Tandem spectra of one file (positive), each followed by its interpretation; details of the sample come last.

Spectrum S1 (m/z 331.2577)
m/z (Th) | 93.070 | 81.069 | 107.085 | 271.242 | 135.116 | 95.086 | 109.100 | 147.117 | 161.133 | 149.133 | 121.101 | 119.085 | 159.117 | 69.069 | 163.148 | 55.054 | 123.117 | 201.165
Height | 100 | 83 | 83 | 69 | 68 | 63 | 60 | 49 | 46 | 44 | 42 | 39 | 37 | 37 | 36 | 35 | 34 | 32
ann | C7H9+ | C6H9+ | C8H11+ | C20H31+ | C10H15+ | C7H11+ | - | C11H15+ | C12H17+ | C11H17+ | C9H13+ | C9H11+ | C12H15+ | C5H9+ | C12H19+ | C4H7+ | C9H15+ | -
What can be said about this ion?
Best formula C20H36O2 as [M+Na]+; not identified further. tR 9.5 min.

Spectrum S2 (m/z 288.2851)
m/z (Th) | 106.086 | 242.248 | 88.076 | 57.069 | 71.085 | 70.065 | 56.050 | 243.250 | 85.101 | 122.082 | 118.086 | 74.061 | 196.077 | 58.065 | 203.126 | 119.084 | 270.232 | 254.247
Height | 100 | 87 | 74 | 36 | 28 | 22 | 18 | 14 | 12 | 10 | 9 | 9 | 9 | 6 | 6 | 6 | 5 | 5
ann | - | C15H32NO+ | - | C4H9+ | C5H11+ | - | - | - | C6H13+ | - | - | - | - | - | - | - | - | C16H32NO+
Best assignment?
Ion formula C17H38NO2+; adduct and structure open. tR 7.3 min.

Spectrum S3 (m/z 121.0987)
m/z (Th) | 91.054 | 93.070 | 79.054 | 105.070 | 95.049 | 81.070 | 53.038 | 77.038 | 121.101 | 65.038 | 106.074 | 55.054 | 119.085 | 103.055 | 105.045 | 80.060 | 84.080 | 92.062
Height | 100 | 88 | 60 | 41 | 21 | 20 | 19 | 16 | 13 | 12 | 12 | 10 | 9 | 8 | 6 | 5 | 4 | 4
ann | C7H7+ | C7H9+ | C6H7+ | C8H9+ | - | C6H9+ | C4H5+ | C6H5+ | precursor | C5H5+ | - | C4H7+ | - | - | - | - | - | -
What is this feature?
Ion formula C9H13+; adduct and structure open. tR 9.7 min.

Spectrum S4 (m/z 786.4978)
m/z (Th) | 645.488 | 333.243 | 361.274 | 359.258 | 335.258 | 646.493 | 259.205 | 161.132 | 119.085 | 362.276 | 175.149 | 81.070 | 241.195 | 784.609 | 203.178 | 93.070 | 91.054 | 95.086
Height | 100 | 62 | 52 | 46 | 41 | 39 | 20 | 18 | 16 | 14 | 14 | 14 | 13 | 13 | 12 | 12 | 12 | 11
ann | C43H65O4+ | C21H33O3+ | C23H37O3+ | C23H35O3+ | C21H35O3+ | - | C18H27O+ | C12H17+ | C9H11+ | - | C13H19+ | C6H9+ | C18H25+ | - | C15H23+ | C7H9+ | C7H7+ | C7H11+
Annotation?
Fragments are those of a phosphatidylethanolamine. Mass fits PE 40:9, C45H72NO8P, as [M+H]+. tR 11.3 min.

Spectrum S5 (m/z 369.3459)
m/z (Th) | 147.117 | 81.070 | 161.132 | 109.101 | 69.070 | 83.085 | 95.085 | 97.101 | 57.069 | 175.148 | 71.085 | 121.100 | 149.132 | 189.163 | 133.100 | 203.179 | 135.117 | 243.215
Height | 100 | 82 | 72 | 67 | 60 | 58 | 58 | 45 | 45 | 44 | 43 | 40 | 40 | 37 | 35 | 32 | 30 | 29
ann | C11H15+ | C6H9+ | C12H17+ | C8H13+ | C5H9+ | C6H11+ | C7H11+ | C7H13+ | - | C13H19+ | C5H11+ | C9H13+ | C11H17+ | C14H21+ | C10H13+ | C15H23+ | C10H15+ | -
What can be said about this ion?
Ion formula C27H45+; adduct and structure open. tR 11.7 min.
Chance of each structure: Cholestan-3-One, CC(C)CCCC(C)C1CCC2C3CCC4CC(=O)CCC4(C)C3CCC12C as [M+H-H2O]+, p=0.18; 5-beta-cholestan-3-beta,6-beta-diol, CC(C)CCCC(C)C1CCC2C3CC(O)C4CC(O)CCC4(C)C3CCC12C as [M+H-2H2O]+, p=0.07; 5beta-cholestane-3alpha,7alpha-diol, CC(C)CCCC(C)C1CCC2C3C(O)CC4CC(O)CCC4(C)C3CCC12C as [M+H-2H2O]+, p=0.06; 5alpha-Hydroxycholesterol, CC(C)CCCC(C)C1CCC2C3CCC4(O)CC(O)CCC4(C)C3CCC12C as [M+H-2H2O]+, p=0.06; CC(C)CCCC(C)C1CCC2C3CCC4CC(O)CC(O)C4(C)C3CCC12C as [M+H-2H2O]+, p=0.05; other, p=0.58

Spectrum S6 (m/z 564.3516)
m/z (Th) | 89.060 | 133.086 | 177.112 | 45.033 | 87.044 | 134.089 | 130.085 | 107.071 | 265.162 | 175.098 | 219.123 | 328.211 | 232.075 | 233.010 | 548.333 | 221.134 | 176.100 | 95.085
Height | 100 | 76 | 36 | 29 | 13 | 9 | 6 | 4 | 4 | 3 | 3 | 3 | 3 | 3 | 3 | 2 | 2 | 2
ann | C4H9O2+ | C6H13O3+ | C8H17O4+ | C2H5O+ | C4H7O2+ | - | - | - | - | - | - | - | - | - | - | - | - | -
What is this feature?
Ion formula C24H54NO13+; adduct and structure open. Class: Organooxygen compounds. tR 5.8 min.

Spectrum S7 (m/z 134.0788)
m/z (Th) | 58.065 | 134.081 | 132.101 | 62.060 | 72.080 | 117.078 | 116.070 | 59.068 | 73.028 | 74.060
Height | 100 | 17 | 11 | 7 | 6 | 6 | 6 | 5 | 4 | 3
ann | C3H8N+ | precursor | - | C2H8NO+ | C4H10N+ | - | C5H10NO2+ | - | C3H5O2+ | -
What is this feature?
Ion C5H12NO3+, likely [M+H]+ of C5H11NO3; structure open. tR 1.0 min.

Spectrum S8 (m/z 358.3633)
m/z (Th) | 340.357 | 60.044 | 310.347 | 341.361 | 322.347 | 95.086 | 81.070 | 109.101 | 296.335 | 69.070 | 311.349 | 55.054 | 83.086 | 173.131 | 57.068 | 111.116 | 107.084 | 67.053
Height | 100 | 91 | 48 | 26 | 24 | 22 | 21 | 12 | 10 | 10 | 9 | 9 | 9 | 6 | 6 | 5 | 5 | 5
ann | C22H46NO+ | C2H6NO+ | C21H44N+ | - | C22H44N+ | C7H11+ | C6H9+ | C8H13+ | - | C5H9+ | - | C4H7+ | C6H11+ | - | - | C8H15+ | - | C5H7+
What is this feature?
Ion C22H48NO2+, likely [M+H]+ of C22H47NO2; structure open. tR 8.9 min.

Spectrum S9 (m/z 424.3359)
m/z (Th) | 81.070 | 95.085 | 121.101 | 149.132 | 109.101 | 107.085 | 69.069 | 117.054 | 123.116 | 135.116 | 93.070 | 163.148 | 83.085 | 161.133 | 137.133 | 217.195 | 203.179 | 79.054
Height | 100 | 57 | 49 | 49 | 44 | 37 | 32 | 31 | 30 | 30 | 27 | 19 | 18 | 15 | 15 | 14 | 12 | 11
ann | C6H9+ | C7H11+ | C9H13+ | C11H17+ | C8H13+ | C8H11+ | C5H9+ | C5H9O3+ | C9H15+ | C10H15+ | C7H9+ | C12H19+ | C6H11+ | C12H17+ | C10H17+ | C16H25+ | C15H23+ | C6H7+
What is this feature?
Ion C25H46NO4+, likely [M+NH4]+ of C25H42O4; structure open. tR 10.5 min.

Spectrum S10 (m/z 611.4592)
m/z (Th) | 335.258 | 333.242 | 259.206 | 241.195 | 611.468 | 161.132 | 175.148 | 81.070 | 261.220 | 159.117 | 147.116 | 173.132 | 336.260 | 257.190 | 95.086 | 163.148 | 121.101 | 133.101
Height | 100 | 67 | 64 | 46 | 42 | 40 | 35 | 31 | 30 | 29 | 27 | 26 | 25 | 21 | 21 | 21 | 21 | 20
ann | C21H35O3+ | C21H33O3+ | C18H27O+ | C18H25+ | precursor | C12H17+ | C13H19+ | C6H9+ | C18H29O+ | C12H15+ | C11H15+ | C13H17+ | - | C18H25O+ | C7H11+ | C12H19+ | C9H13+ | C10H13+
Best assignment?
Ion formula C39H63O5+; adduct and structure open. tR 11.2 min.

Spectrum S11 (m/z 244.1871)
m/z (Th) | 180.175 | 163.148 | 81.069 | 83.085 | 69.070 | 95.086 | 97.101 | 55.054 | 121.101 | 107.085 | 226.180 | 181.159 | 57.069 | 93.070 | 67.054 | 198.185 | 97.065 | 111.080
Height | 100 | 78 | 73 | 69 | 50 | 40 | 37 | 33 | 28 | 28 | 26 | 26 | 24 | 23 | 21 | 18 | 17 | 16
ann | C12H22N+ | C12H19+ | C6H9+ | C6H11+ | C5H9+ | C7H11+ | C7H13+ | C4H7+ | C9H13+ | C8H11+ | C13H24NO2+ | C12H21O+ | C4H9+ | C7H9+ | C5H7+ | C12H24NO+ | C6H9O+ | C7H11O+
What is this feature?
Ion C13H26NO3+, likely [M+H]+ of C13H25NO3; structure open. tR 7.2 min.
Chance of each structure for C13H25NO3 [M+H]+: 13-amino-13-oxotridecanoic acid, NC(=O)CCCCCCCCCCCC(=O)O (in silico), p=0.19; other, p=0.81

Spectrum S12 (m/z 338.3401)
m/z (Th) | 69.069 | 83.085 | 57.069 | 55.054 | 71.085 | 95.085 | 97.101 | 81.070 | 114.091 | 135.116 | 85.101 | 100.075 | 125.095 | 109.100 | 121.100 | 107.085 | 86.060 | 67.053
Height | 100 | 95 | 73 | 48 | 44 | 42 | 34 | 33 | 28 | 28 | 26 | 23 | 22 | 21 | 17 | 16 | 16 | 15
ann | C5H9+ | C6H11+ | C4H9+ | C4H7+ | C5H11+ | C7H11+ | C7H13+ | C6H9+ | C6H12NO+ | C10H15+ | C6H13+ | C5H10NO+ | C8H13O+ | C8H13+ | C9H13+ | C8H11+ | C4H8NO+ | C5H7+
Identity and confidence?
[M+H]+ of FA 22:1 amide, C22H43NO; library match, given at the level the spectrum supports. tR 15.3 min.

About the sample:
Organism or sample type: Taonia atomaria
Acquired on: LCMS q-Tof
Preparation in this study: Fronds dipped 5 s in methanol; UHPLC (Kinetex phenylhexyl) with Bruker QToF Impact II, positive ESI; XCMS processing.
Material: algal surface extract
Extract: methanol, 5 s dip
Title: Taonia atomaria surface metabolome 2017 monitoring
